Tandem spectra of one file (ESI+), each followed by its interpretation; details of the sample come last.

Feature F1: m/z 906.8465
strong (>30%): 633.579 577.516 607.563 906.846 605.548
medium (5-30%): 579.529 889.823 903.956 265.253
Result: Lipid: TG 54:1 (C57H108O6, [M+NH4]+). Only the total of carbons and double bonds is known. RT = 660 s.
Annotated peaks: m/z 265.253 C18H33O+ | m/z 577.516 C37H69O4+ | m/z 605.548 C39H73O4+ | m/z 607.563 C39H75O4+ | m/z 633.579 C41H77O4+ | m/z 889.823 C57H109O6+ | m/z 906.846 C57H112NO6+ precursor

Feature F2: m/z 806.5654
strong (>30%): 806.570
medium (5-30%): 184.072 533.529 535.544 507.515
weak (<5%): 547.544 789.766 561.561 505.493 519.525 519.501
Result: [M+H]+ of PC 38:6, C46H80NO8P (rule-based lipid annotation). RT = 663 s.
Annotated peaks: m/z 184.072 C5H15NO4P+ | m/z 507.515 C34H67O2+ | m/z 533.529 C36H69O2+ | m/z 535.544 C36H71O2+ | m/z 547.544 C37H71O2+ | m/z 561.561 C38H73O2+ | m/z 806.570 C46H81NO8P+ precursor

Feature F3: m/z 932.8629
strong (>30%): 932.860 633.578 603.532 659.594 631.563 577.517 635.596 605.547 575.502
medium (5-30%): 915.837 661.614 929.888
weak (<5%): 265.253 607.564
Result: Level 3: TG 56:2 | C59H110O6 | [M+NH4]+. RT = 663 s.
Annotated peaks: m/z 265.253 C18H33O+ | m/z 575.502 C37H67O4+ | m/z 577.517 C37H69O4+ | m/z 603.532 C39H71O4+ | m/z 605.547 C39H73O4+ | m/z 607.564 C39H75O4+ | m/z 631.563 C41H75O4+ | m/z 633.578 C41H77O4+ | m/z 635.596 C41H79O4+ | m/z 659.594 C43H79O4+ | m/z 661.614 C43H81O4+ | m/z 915.837 C59H111O6+ | m/z 932.860 C59H114NO6+ precursor

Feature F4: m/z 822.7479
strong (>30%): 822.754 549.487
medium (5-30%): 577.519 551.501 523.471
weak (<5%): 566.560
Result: Likely formula C51H96O6 ([M+NH4]+, ion C51H100NO6+). Class: Glycerolipids. RT = 665 s.
Annotated peaks: m/z 523.471 C33H63O4+ | m/z 549.487 C35H65O4+ | m/z 551.501 C35H67O4+ | m/z 577.519 C37H69O4+ | m/z 822.754 C51H100NO6+ precursor

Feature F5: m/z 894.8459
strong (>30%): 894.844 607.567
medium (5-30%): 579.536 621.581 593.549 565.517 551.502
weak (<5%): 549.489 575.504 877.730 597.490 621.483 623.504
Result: [M+NH4]+ of TG 53:0, C56H108O6 (rule-based lipid annotation). RT = 668 s.
Annotated peaks: m/z 551.502 C35H67O4+ | m/z 565.517 C36H69O4+ | m/z 579.536 C37H71O4+ | m/z 593.549 C38H73O4+ | m/z 607.567 C39H75O4+ | m/z 621.581 C40H77O4+ | m/z 894.844 C56H112NO6+ precursor

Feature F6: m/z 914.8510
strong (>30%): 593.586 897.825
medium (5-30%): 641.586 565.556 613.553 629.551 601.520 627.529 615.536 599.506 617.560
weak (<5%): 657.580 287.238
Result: Likely formula C59H108O5 ([M+NH4]+, ion C59H112NO5+). RT = 668 s.
Annotated peaks: m/z 287.238 C20H31O+ | m/z 565.556 C37H73O3+ | m/z 593.586 C39H77O3+ | m/z 601.520 C39H69O4+ | m/z 613.553 C41H73O3+ | m/z 615.536 C40H71O4+ | m/z 629.551 C41H73O4+ | m/z 641.586 C43H77O3+ | m/z 657.580 C43H77O4+ | m/z 897.825 C59H109O5+

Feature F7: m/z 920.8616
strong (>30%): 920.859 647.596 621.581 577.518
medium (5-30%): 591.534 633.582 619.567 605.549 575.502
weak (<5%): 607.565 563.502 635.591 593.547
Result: Lipid: TG 55:1 (C58H110O6, [M+NH4]+). Sum composition; the individual chains are not resolved. RT = 668 s.
Annotated peaks: m/z 563.502 C36H67O4+ | m/z 577.518 C37H69O4+ | m/z 591.534 C38H71O4+ | m/z 593.547 C38H73O4+ | m/z 605.549 C39H73O4+ | m/z 607.565 C39H75O4+ | m/z 619.567 C40H75O4+ | m/z 621.581 C40H77O4+ | m/z 633.582 C41H77O4+ | m/z 647.596 C42H79O4+ | m/z 920.859 C58H114NO6+ precursor

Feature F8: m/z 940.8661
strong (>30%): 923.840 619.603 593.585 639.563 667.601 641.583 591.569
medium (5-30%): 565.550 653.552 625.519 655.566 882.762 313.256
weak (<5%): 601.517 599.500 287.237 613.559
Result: Composition C61H114NO5+; not identified further. RT = 669 s.
Annotated peaks: m/z 287.237 C20H31O+ | m/z 591.569 C39H75O3+ | m/z 593.585 C39H77O3+ | m/z 599.500 C39H67O4+ | m/z 601.517 C39H69O4+ | m/z 613.559 C41H73O3+ | m/z 619.603 C41H79O3+ | m/z 639.563 C42H73NO3+• | m/z 641.583 C43H77O3+ | m/z 655.566 C43H75O4+ | m/z 667.601 C45H79O3+ | m/z 923.840 C61H111O5+

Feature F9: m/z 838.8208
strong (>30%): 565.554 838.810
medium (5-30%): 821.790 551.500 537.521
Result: Ion formula probably C53H108NO5+. RT = 670 s.
Annotated peaks: m/z 537.521 C35H69O3+ | m/z 565.554 C37H73O3+ | m/z 821.790 C53H105O5+

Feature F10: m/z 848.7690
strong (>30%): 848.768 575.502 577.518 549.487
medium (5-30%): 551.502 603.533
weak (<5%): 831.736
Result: Lipid: TG 50:2 (C53H98O6, [M+NH4]+). RT = 670 s.
Annotated peaks: m/z 549.487 C35H65O4+ | m/z 551.502 C35H67O4+ | m/z 575.502 C37H67O4+ | m/z 577.518 C37H69O4+ | m/z 603.533 C39H71O4+ | m/z 848.768 C53H102NO6+ precursor

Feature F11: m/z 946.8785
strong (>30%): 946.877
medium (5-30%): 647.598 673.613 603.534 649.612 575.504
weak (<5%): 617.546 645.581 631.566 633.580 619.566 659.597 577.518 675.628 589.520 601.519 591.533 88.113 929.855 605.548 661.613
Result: Level 3: TG 57:2 | C60H112O6 | [M+NH4]+. RT = 672 s.
Annotated peaks: m/z 88.113 C5H14N+ | m/z 575.504 C37H67O4+ | m/z 577.518 C37H69O4+ | m/z 589.520 C38H69O4+ | m/z 591.533 C38H71O4+ | m/z 603.534 C39H71O4+ | m/z 605.548 C39H73O4+ | m/z 619.566 C40H75O4+ | m/z 631.566 C41H75O4+ | m/z 633.580 C41H77O4+ | m/z 645.581 C42H77O4+ | m/z 647.598 C42H79O4+ | m/z 649.612 C42H81O4+ | m/z 659.597 C43H79O4+ | m/z 661.613 C43H81O4+ | m/z 673.613 C44H81O4+ | m/z 675.628 C44H83O4+ | m/z 929.855 C60H113O6+ | m/z 946.877 C60H116NO6+ precursor

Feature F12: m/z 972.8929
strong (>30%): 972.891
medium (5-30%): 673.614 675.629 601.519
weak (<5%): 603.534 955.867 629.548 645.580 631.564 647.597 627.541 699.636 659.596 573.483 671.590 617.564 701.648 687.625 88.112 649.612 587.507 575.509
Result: triacylglycerol; TG 59:3; C62H114O6; [M+NH4]+. Only the total of carbons and double bonds is known. RT = 674 s.
Annotated peaks: m/z 88.112 C5H14N+ | m/z 587.507 C38H67O4+ | m/z 601.519 C39H69O4+ | m/z 603.534 C39H71O4+ | m/z 629.548 C41H73O4+ | m/z 631.564 C41H75O4+ | m/z 645.580 C42H77O4+ | m/z 647.597 C42H79O4+ | m/z 649.612 C42H81O4+ | m/z 659.596 C43H79O4+ | m/z 673.614 C44H81O4+ | m/z 675.629 C44H83O4+ | m/z 687.625 C45H83O4+ | m/z 701.648 C46H85O4+ | m/z 955.867 C62H115O6+ | m/z 972.891 C62H118NO6+ precursor

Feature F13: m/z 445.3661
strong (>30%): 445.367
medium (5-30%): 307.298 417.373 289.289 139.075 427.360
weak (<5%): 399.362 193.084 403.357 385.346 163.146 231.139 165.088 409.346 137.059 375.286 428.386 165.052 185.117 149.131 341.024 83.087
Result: Composition C29H49O3+; not identified further. RT = 675 s.
Annotated peaks: m/z 83.087 C6H11+ | m/z 137.059 C8H9O2+ | m/z 139.075 C8H11O2+ | m/z 185.117 C10H17O3+ | m/z 231.139 C15H19O2+ | m/z 289.289 C21H37+ | m/z 307.298 C21H39O+ | m/z 385.346 C27H45O+ | m/z 399.362 C28H47O+ | m/z 403.357 C27H47O2+ | m/z 409.346 C29H45O+ | m/z 417.373 C28H49O2+ | m/z 427.360 C29H47O2+ | m/z 445.367 C29H49O3+ precursor

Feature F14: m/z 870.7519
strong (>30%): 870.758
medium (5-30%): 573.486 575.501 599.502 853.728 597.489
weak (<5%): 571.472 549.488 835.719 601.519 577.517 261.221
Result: Lipid: TG 52:5 (C55H96O6, [M+NH4]+). RT = 675 s.
Annotated peaks: m/z 261.221 C18H29O+ | m/z 549.488 C35H65O4+ | m/z 571.472 C37H63O4+ | m/z 573.486 C37H65O4+ | m/z 575.501 C37H67O4+ | m/z 577.517 C37H69O4+ | m/z 597.489 C39H65O4+ | m/z 599.502 C39H67O4+ | m/z 601.519 C39H69O4+ | m/z 835.719 C55H95O5+ | m/z 853.728 C55H97O6+ | m/z 870.758 C55H100NO6+ precursor

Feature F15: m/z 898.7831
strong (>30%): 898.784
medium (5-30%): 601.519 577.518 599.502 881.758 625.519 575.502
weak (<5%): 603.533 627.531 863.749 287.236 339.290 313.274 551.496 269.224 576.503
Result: triacylglycerol; TG 54:5; C57H100O6; [M+NH4]+. RT = 676 s.
Annotated peaks: m/z 287.236 C20H31O+ | m/z 313.274 C19H37O3+ | m/z 339.290 C21H39O3+ | m/z 575.502 C37H67O4+ | m/z 577.518 C37H69O4+ | m/z 599.502 C39H67O4+ | m/z 601.519 C39H69O4+ | m/z 603.533 C39H71O4+ | m/z 625.519 C41H69O4+ | m/z 627.531 C41H71O4+ | m/z 863.749 C57H99O5+ | m/z 881.758 C57H101O6+ | m/z 898.784 C57H104NO6+ precursor

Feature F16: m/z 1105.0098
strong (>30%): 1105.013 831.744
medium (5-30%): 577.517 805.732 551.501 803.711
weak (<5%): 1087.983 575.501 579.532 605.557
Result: [M+NH4]+ of C69H130O8: CCCCCCCCC=CCCCCCCCC(=O)OC(CCCCCCCCC)CCCCCC(=O)OCC(COC(=O)CCCCCCCCCCCCCCC)OC(=O)CCCCCCCCCCCCCCC, or an isomer much like it. RT = 677 s.
Annotated peaks: m/z 803.711 C51H95O6+ | m/z 805.732 C51H97O6+ | m/z 831.744 C53H99O6+ | m/z 1087.983 C69H131O8+ | m/z 1105.013 C69H134NO8+ precursor

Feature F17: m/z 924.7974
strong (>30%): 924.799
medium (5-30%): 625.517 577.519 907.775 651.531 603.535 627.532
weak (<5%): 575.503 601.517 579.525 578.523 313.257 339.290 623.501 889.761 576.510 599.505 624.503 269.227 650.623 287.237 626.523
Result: Composition C59H106NO6+; not identified further. RT = 678 s.
Annotated peaks: m/z 269.227 C20H29+ | m/z 287.237 C20H31O+ | m/z 339.290 C21H39O3+ | m/z 575.503 C37H67O4+ | m/z 577.519 C37H69O4+ | m/z 599.505 C39H67O4+ | m/z 601.517 C39H69O4+ | m/z 603.535 C39H71O4+ | m/z 623.501 C41H67O4+ | m/z 624.503 C40H66NO4+ | m/z 625.517 C41H69O4+ | m/z 627.532 C41H71O4+ | m/z 650.623 C45H80NO+ | m/z 651.531 C43H71O4+ | m/z 889.761 C59H101O5+ | m/z 907.775 C59H103O6+ | m/z 924.799 C59H106NO6+ precursor

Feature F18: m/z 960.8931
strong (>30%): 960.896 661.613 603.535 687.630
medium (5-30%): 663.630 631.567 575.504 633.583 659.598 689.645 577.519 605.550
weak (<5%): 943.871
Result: Level 3: TG 58:2 | C61H114O6 | [M+NH4]+. RT = 678 s.
Annotated peaks: m/z 575.504 C37H67O4+ | m/z 577.519 C37H69O4+ | m/z 603.535 C39H71O4+ | m/z 605.550 C39H73O4+ | m/z 631.567 C41H75O4+ | m/z 633.583 C41H77O4+ | m/z 659.598 C43H79O4+ | m/z 661.613 C43H81O4+ | m/z 663.630 C43H83O4+ | m/z 687.630 C45H83O4+ | m/z 689.645 C45H85O4+ | m/z 943.871 C61H115O6+ | m/z 960.896 C61H118NO6+ precursor

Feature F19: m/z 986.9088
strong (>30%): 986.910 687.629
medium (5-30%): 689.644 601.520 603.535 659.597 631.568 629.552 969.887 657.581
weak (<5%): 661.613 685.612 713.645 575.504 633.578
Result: Level 3: TG 60:3 | C63H116O6 | [M+NH4]+. RT = 678 s.
Annotated peaks: m/z 575.504 C37H67O4+ | m/z 601.520 C39H69O4+ | m/z 603.535 C39H71O4+ | m/z 629.552 C41H73O4+ | m/z 631.568 C41H75O4+ | m/z 633.578 C41H77O4+ | m/z 657.581 C43H77O4+ | m/z 659.597 C43H79O4+ | m/z 661.613 C43H81O4+ | m/z 685.612 C45H81O4+ | m/z 687.629 C45H83O4+ | m/z 689.644 C45H85O4+ | m/z 713.645 C47H85O4+ | m/z 969.887 C63H117O6+ | m/z 986.910 C63H120NO6+ precursor

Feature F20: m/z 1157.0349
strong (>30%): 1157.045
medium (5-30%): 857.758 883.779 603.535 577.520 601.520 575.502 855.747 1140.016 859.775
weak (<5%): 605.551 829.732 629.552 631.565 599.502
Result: Likely formula C73H134O8 ([M+NH4]+, ion C73H138NO8+). RT = 679 s.
Structure candidates for C73H134O8 [M+NH4]+, most likely first: CCCCCC=CCC=CCCCCCCCC(=O)OC(COC(=O)CCCCCCCC=CCCCCCCCC)COC(=O)CCCCCC(CCCCCCCCCCC)OC(=O)CCCCCCCCCCCCCCC (in silico): 0.06 | CCCCCC=CCC=CCCCCCCCC(=O)OC(COC(=O)CCCCCCCC=CCCCCCCCC)COC(=O)CCCCCCCC(CCCCCCCCC)OC(=O)CCCCCCCCCCCCCCC (in silico): 0.05 | CCCCCC=CCC=CCCCCCCCC(=O)OC(COC(=O)CCCCCCCC=CCCCCCCCC)COC(=O)CCCC(CCCCCCCCCCCCC)OC(=O)CCCCCCCCCCCCCCC (in silico): 0.03 | something else: 0.86
Annotated peaks: m/z 829.732 C53H97O6+ | m/z 855.747 C55H99O6+ | m/z 857.758 C55H101O6+ | m/z 859.775 C55H103O6+ | m/z 883.779 C57H103O6+ | m/z 1140.016 C73H135O8+ | m/z 1157.045 C73H138NO8+ precursor

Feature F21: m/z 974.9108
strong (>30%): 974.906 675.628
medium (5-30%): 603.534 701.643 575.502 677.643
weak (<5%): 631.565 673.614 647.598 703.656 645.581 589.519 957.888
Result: Level 3: TG 59:2 | C62H116O6 | [M+NH4]+. RT = 684 s.
Annotated peaks: m/z 575.502 C37H67O4+ | m/z 589.519 C38H69O4+ | m/z 603.534 C39H71O4+ | m/z 631.565 C41H75O4+ | m/z 645.581 C42H77O4+ | m/z 647.598 C42H79O4+ | m/z 673.614 C44H81O4+ | m/z 675.628 C44H83O4+ | m/z 677.643 C44H85O4+ | m/z 701.643 C46H85O4+ | m/z 703.656 C46H87O4+ | m/z 957.888 C62H117O6+ | m/z 974.906 C62H120NO6+ precursor

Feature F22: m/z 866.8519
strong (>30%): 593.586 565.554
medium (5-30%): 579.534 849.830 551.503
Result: Ion formula probably C55H112NO5+. RT = 686 s.
Annotated peaks: m/z 565.554 C37H73O3+ | m/z 593.586 C39H77O3+ | m/z 849.830 C55H109O5+

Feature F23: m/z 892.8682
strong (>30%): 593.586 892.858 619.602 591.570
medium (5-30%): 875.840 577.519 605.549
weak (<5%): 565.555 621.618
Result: Ion formula probably C57H114NO5+. RT = 687 s.
Annotated peaks: m/z 565.555 C37H73O3+ | m/z 591.570 C39H75O3+ | m/z 593.586 C39H77O3+ | m/z 619.602 C41H79O3+ | m/z 621.618 C41H81O3+ | m/z 875.840 C57H111O5+

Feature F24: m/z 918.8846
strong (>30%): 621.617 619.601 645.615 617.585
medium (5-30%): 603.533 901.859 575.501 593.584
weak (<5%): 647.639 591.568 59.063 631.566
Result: Ion formula probably C59H116NO5+. RT = 689 s.
Annotated peaks: m/z 591.568 C39H75O3+ | m/z 593.584 C39H77O3+ | m/z 617.585 C41H77O3+ | m/z 619.601 C41H79O3+ | m/z 621.617 C41H81O3+ | m/z 645.615 C43H81O3+ | m/z 901.859 C59H113O5+

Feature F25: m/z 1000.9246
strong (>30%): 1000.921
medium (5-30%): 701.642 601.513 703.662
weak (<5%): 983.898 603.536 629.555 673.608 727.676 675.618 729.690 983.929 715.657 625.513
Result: Level 3: TG 61:3 | C64H118O6 | [M+NH4]+. RT = 689 s.
Annotated peaks: m/z 603.536 C39H71O4+ | m/z 629.555 C41H73O4+ | m/z 701.642 C46H85O4+ | m/z 703.662 C46H87O4+ | m/z 715.657 C47H87O4+ | m/z 983.898 C64H119O6+ | m/z 1000.921 C64H122NO6+ precursor

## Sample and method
Run type: pooled QC
Method: QTOF positive mode
Data set: Metabolomics Workbench ST000683 - GNPS - Untargeted Lipidomics for hepatic lipid profile wild type versus knockout
